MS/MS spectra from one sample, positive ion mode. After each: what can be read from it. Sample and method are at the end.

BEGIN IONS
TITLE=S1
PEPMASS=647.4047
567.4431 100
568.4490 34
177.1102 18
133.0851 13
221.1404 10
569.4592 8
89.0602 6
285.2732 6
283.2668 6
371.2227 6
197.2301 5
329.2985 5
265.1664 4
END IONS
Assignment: Not annotated. Retention 416 s.

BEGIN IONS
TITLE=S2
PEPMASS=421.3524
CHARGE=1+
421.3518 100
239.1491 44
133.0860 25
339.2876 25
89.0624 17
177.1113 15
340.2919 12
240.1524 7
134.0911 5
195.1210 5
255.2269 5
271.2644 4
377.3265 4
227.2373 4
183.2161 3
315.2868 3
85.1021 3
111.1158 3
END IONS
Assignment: Likely formula C23H48O6 ([M+H]+, ion C23H49O6+). Class: Organooxygen compounds. Estimated probability 0.92. Retention 422 s.
Chance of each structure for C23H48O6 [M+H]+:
46% 2-[2-[2-[2-(2-tridecoxyethoxy)ethoxy]ethoxy]ethoxy]ethanol, CCCCCCCCCCCCCOCCOCCOCCOCCOCCO
4% CC(C)CC(C)CC(C)CC(C)COCCOCCOCCOCCOCCO
3% CC(C)CC(C)CCCC(C)CCOCCOCCOCCOCCOCCO
47% none of these
Peaks:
421.3518 C23H49O6+ (precursor)
377.3265 C21H45O5+
339.2876 C21H39O3+
315.2868 C19H39O3+
271.2644 C17H35O2+
239.1491 C10H23O6+
227.2373 C15H31O+
195.1210 C8H19O5+
111.1158 C8H15+
85.1021 C6H13+

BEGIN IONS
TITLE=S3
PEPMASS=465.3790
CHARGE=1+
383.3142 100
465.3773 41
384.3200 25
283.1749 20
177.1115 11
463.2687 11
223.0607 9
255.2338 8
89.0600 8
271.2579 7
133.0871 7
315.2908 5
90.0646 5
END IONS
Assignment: Likely formula C25H52O7 ([M+H]+, ion C25H53O7+). Class: Organooxygen compounds. Estimated probability 0.94. Retention 424 s.
Chance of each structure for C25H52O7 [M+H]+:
28% CCCCCCCCCCCCCOCCOCCOCCOCCOCCOCCO
12% CC(C)CCCCCCCCCCOCCOCCOCCOCCOCCOCCO
60% none of these
Peaks:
465.3773 C25H53O7+ (precursor)
383.3142 C23H43O4+
315.2908 C19H39O3+
283.1749 C12H27O7+

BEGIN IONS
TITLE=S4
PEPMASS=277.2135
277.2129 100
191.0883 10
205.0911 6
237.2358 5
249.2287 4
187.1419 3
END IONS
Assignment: Unknown. Retention 432 s.

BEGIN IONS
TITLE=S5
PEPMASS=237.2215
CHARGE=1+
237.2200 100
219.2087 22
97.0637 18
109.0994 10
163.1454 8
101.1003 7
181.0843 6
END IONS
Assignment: Ion formula C16H29O+; adduct and structure open. Estimated probability 0.95. Retention 436 s.
Chance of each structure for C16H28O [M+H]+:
17% 3,4-dimethylidene-2-pentyl-7-propan-2-yloxepane, C=C1CCC(C(C)C)OC(CCCCC)C1=C
4% CC1CC(O)C2CCC3C(C)CCCC3C2C1
4% C=C1C(C)CCC(C)(C)C2CC(C)(O)CCC12
3% Antrodin D, CC1CC2C(O)C3CC(C)(C)CC3C2(C)C1C
72% none of these
Peaks:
237.2200 C16H29O+ (precursor)
219.2087 C16H27+
97.0637 C6H9O+

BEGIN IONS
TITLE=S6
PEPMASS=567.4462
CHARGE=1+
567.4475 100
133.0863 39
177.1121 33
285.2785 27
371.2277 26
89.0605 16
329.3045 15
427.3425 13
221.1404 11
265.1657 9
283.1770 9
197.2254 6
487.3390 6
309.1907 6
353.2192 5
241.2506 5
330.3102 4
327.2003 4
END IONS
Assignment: Likely formula C30H62O9 ([M+H]+, ion C30H63O9+). Class: Organooxygen compounds. Estimated probability 0.94. Retention 440 s.
Chance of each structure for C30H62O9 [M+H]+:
49% CCCCCCCCCCCCCCOCCOCCOCCOCCOCCOCCOCCOCCO
51% none of these
Peaks:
567.4475 C30H63O9+ (precursor)
371.2277 C16H35O9+
353.2192 C16H33O8+
329.3045 C20H41O3+
327.2003 C14H31O8+
309.1907 C14H29O7+
285.2785 C18H37O2+
283.1770 C12H27O7+
265.1657 C12H25O6+
241.2506 C16H33O+
197.2254 C14H29+
177.1121 C8H17O4+
133.0863 C6H13O3+
89.0605 C4H9O2+

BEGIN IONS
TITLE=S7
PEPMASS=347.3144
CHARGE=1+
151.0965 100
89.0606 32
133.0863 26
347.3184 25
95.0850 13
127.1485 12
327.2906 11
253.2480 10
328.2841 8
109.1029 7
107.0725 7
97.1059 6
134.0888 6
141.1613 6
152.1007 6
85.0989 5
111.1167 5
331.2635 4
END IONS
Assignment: Likely formula C20H42O4 ([M+H]+, ion C20H43O4+). Class: Organooxygen compounds. Estimated probability 0.95. Retention 447 s.
Chance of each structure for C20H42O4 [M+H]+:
60% 2-[2-(2-tetradecoxyethoxy)ethoxy]ethanol, CCCCCCCCCCCCCCOCCOCCOCCO
40% none of these
Peaks:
347.3184 C20H43O4+ (precursor)
151.0965 C6H15O4+
127.1485 C9H19+
111.1167 C8H15+
95.0850 C7H11+

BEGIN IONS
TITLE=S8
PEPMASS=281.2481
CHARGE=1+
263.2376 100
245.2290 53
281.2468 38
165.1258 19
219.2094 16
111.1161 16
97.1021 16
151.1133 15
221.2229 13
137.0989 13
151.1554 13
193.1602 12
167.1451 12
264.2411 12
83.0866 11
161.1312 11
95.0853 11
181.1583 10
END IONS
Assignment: Ion formula C18H33O2+; adduct and structure open. Estimated probability 0.97. Retention 449 s.
Peaks:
281.2468 C18H33O2+ (precursor)
263.2376 C18H31O+
219.2094 C16H27+
181.1583 C12H21O+
165.1258 C11H17O+
111.1161 C8H15+
97.1021 C7H13+
95.0853 C7H11+
83.0866 C6H11+

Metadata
Source: Homo sapiens
MS platform: maXis
Preparation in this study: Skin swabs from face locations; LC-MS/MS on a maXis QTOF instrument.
Run details: treatment: Colgate facial cleanser; material: facial skin swab; time: day 1, 24 hours after first use
Project: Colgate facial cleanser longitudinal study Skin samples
Tags: Facial cleanser, skin, temporal
MassIVE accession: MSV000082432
